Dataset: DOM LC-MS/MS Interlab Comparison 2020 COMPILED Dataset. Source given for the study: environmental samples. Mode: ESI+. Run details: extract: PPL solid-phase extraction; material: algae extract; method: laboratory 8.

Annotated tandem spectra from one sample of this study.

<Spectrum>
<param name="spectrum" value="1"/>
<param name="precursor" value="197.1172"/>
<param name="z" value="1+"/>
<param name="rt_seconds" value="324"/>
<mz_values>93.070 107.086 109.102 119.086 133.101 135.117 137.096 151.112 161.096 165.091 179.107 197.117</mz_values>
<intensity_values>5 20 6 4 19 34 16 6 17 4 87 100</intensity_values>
<ann>"C7H9+" "C8H11+" "C8H13+" "C9H11+" "C10H13+" "C10H15+" "C9H13O+" "C10H15O+" "C11H13O+" "" "C11H15O2+" "precursor"</ann>
</Spectrum>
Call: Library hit: Loliolide; C11H16O3; [M+H]+; CC1(C)CC(O)CC2(C)OC(=O)C=C12.

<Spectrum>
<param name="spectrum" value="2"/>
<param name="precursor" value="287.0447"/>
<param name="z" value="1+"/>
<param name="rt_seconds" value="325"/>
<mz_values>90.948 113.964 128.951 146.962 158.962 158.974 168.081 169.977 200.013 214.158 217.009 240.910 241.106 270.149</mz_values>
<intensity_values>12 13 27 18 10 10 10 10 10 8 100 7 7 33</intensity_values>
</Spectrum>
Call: Not annotated.

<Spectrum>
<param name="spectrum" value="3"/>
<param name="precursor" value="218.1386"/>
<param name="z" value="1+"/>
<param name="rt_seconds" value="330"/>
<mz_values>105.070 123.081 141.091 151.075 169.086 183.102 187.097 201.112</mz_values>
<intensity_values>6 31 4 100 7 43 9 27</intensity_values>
<ann>"C8H9+" "C8H11O+" "C8H13O2+" "C9H11O2+" "C9H13O3+" "C10H15O3+" "C9H15O4+" "C10H17O4+"</ann>
</Spectrum>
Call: The ion is C10H20NO4+. Estimated probability 1.00.

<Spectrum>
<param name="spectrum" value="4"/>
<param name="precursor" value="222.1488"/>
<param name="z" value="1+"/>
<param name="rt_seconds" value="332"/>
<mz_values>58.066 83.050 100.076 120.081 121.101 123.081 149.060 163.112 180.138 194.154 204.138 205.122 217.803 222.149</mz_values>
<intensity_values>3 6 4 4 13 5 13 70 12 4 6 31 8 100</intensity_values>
<ann>"C3H8N+" "C5H7O+" "C5H10NO+" "C8H10N+" "C9H13+" "C8H11O+" "C9H9O2+" "C11H15O+" "C11H18NO+" "C12H20NO+" "C13H18NO+" "C13H17O2+" "" "precursor"</ann>
</Spectrum>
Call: The ion is C13H20NO2+. Estimated probability 0.99.

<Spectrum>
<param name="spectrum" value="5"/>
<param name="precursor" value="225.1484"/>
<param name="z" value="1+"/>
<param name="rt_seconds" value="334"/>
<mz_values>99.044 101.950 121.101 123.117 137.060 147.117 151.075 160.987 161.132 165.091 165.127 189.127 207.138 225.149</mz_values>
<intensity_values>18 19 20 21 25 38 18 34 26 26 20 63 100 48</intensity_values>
<ann>"C5H7O2+" "" "C9H13+" "C9H15+" "C8H9O2+" "C11H15+" "C9H11O2+" "" "C12H17+" "C10H13O2+" "C11H17O+" "C13H17O+" "C13H19O2+" "precursor"</ann>
</Spectrum>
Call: The ion is C13H21O3+. Estimated probability 1.00.

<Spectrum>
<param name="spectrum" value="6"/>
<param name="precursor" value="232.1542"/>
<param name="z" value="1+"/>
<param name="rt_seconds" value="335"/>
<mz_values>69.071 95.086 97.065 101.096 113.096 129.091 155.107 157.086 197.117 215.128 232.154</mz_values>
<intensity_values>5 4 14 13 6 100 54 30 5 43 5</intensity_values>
<ann>"C5H9+" "C7H11+" "C6H9O+" "C6H13O+" "C7H13O+" "C7H13O2+" "C9H15O2+" "C8H13O3+" "C11H17O3+" "C11H19O4+" "precursor"</ann>
</Spectrum>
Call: The ion is C11H22NO4+. Estimated probability 1.00.

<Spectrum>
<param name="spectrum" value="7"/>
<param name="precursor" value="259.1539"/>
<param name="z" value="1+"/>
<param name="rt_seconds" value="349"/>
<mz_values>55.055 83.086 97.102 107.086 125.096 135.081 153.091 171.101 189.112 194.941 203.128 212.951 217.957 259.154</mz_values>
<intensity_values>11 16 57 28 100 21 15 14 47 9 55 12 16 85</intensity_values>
<ann>"C4H7+" "C6H11+" "C7H13+" "C8H11+" "C8H13O+" "C9H11O+" "C9H13O2+" "" "" "" "C10H19O4+" "" "" "precursor"</ann>
</Spectrum>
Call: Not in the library, but it fragments like Diethyl 2-methyl-3-oxosuccinate (CCOC(=O)C(=O)C(C)C(=O)OCC) offset by +56.0626 = +C4H8. 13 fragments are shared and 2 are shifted. Formula C13H22O5, [M+H]+. The link is tentative.

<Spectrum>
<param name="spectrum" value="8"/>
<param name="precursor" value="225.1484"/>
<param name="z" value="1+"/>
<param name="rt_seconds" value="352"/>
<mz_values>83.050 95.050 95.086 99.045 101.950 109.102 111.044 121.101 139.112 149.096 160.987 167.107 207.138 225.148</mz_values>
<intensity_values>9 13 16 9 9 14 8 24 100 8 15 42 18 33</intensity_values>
<ann>"C5H7O+" "C6H7O+" "C7H11+" "C5H7O2+" "" "C8H13+" "C6H7O2+" "C9H13+" "C9H15O+" "C10H13O+" "" "C10H15O2+" "C13H19O2+" "precursor"</ann>
</Spectrum>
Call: The ion is C13H21O3+. Estimated probability 1.00.

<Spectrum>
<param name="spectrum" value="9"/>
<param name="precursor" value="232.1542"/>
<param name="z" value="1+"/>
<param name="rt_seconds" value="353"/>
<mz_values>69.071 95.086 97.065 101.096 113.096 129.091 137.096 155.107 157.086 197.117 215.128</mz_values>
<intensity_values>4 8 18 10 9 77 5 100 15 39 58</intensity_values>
<ann>"C5H9+" "C7H11+" "C6H9O+" "C6H13O+" "C7H13O+" "C7H13O2+" "C9H13O+" "C9H15O2+" "C8H13O3+" "C11H17O3+" "C11H19O4+"</ann>
</Spectrum>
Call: The ion is C11H22NO4+. Estimated probability 1.00.

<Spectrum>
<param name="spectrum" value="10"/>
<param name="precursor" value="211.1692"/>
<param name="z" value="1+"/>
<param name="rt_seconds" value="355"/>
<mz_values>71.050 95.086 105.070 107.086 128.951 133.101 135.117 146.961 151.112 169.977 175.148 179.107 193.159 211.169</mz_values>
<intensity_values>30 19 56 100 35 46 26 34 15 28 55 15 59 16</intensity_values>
<ann>"C4H7O+" "C7H11+" "C8H9+" "C8H11+" "" "C10H13+" "C10H15+" "" "C10H15O+" "" "C13H19+" "" "C13H21O+" "precursor"</ann>
</Spectrum>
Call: The ion is C13H23O2+. Estimated probability 1.00.

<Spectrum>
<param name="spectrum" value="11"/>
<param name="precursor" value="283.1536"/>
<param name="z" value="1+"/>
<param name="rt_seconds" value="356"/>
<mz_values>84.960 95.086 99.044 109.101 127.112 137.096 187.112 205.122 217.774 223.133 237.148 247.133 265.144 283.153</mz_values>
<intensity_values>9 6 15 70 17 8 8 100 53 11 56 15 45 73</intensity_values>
<ann>"" "C7H11+" "C5H7O2+" "C8H13+" "C8H15O+" "C9H13O+" "C13H15O+" "C13H17O2+" "" "C13H19O3+" "C14H21O3+" "C15H19O3+" "C15H21O4+" "precursor"</ann>
</Spectrum>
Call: C15H23O5+; most likely C15H22O5 as [M+H]+. No structure assigned. Estimated probability 0.89.
Structure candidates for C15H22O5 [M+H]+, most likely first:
- 0.06 artemisinin, CC1CCC2C(C)C(=O)OC3OC4(C)CCC1C32OO4
- 0.05 CCC1C(=O)OC2OC3(C)CCC4CCCC1C42OO3
- 0.04 CC1CCC2C(C)(C=O)OC3OC4(C)CCC1C32OO4
- 0.85 not listed

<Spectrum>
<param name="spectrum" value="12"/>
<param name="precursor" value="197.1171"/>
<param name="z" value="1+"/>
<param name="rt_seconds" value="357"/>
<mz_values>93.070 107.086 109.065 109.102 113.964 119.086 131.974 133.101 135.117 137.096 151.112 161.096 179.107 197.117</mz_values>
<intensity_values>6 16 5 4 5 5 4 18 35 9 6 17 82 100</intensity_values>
<ann>"C7H9+" "C8H11+" "C7H9O+" "C8H13+" "" "C9H11+" "" "C10H13+" "C10H15+" "C9H13O+" "C10H15O+" "C11H13O+" "C11H15O2+" "precursor"</ann>
</Spectrum>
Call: Neutral formula C11H16O3 ([M+H]+); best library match Loliolide, SMILES CC1(C)CC(O)CC2(C)OC(=O)C=C12.
